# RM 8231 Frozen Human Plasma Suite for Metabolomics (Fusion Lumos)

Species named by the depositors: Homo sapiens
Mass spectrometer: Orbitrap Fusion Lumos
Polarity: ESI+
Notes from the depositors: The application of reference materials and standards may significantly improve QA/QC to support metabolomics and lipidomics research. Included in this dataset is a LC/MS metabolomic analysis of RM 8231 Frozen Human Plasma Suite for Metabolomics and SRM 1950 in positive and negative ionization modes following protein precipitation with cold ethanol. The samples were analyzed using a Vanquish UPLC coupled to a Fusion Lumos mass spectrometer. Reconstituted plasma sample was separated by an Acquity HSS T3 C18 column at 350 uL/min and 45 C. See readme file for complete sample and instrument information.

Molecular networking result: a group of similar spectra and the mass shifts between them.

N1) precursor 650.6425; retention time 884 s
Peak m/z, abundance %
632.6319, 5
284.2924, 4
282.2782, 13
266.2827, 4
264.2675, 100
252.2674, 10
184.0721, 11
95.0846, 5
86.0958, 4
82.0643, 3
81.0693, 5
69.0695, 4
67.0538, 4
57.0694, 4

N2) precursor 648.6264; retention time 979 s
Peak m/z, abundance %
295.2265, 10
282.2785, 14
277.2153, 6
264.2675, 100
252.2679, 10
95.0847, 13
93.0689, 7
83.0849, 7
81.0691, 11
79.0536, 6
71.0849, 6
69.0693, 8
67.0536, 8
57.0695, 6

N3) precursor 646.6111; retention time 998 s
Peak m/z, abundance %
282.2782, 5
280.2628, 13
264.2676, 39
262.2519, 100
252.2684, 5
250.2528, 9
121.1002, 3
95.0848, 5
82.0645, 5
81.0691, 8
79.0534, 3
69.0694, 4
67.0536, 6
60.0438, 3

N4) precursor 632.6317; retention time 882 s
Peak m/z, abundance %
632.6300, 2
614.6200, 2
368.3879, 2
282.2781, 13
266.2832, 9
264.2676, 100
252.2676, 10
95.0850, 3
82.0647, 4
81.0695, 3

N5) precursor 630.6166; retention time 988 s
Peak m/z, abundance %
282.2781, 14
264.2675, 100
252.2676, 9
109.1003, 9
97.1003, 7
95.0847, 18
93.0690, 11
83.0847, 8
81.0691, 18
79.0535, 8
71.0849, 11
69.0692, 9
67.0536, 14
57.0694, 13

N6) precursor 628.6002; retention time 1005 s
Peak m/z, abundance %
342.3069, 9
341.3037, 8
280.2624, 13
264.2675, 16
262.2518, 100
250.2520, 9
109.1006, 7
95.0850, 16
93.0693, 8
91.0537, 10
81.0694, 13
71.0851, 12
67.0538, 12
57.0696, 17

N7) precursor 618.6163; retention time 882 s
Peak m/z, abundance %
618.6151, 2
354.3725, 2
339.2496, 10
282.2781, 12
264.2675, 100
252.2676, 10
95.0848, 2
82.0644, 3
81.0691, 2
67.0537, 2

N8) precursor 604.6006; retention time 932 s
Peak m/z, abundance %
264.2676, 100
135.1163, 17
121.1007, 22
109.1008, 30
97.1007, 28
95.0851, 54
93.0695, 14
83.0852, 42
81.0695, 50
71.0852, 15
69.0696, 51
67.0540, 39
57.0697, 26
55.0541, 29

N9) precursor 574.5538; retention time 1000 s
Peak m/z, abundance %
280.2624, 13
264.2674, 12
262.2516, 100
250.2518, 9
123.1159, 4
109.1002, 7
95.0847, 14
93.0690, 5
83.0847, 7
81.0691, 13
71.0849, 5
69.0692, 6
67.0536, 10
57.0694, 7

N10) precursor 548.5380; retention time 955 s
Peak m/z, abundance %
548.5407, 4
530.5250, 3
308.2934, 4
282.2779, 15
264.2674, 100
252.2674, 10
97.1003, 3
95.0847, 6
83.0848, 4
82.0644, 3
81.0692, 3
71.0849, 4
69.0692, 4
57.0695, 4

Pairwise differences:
N5 vs N8: delta m/z 26.0161, +C2H2
N2 vs N5: delta m/z 18.0098, +H2O
N5 vs N6: delta m/z 2.0164, +H2
N1 vs N5: delta m/z 20.0258, +H4O
N4 vs N5: delta m/z 2.0151, +H2
N2 vs N10: delta m/z 100.0884, +C6H12O
N2 vs N7: delta m/z 30.0101, +CH2O
N2 vs N3: delta m/z 2.0153, +H2
N6 vs N9: delta m/z 54.0464, +C4H6

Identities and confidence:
N8: Lipid: Cer 18:1;O2/22:0 (C40H79NO3, [M+H-H2O]+).
N5: ceramide; Cer 18:1;O2/24:1; C42H81NO3; [M+H-H2O]+. Double-bond positions are not determined.
N2: Cer 18:1;O2/24:1, C42H81NO3, [M+H]+; ceramide by its class-specific fragments. Double-bond positions are not determined.
N6: C42H78NO2+; most likely C42H79NO3 as [M+H-H2O]+. No structure assigned. Estimated probability 0.93.
N1: Lipid: Cer 18:1;O2/24:0 (C42H83NO3, [M+H]+).
N4: [M+H-H2O]+ of Cer 18:1;O2/24:0, C42H83NO3 (rule-based lipid annotation).
N10: Lipid: Cer 18:1;O2/18:0 (C36H71NO3, [M+H-H2O]+). Double-bond positions are not determined.
N7: Cer 18:1;O2/23:0, C41H81NO3, [M+H-H2O]+; ceramide by its class-specific fragments.
N3: ceramide; Cer 42:3;O2; C42H79NO3; [M+H]+. Sum composition; the individual chains are not resolved.
N9: C38H72NO2+; most likely C38H73NO3 as [M+H-H2O]+. No structure assigned. Estimated probability 0.94.
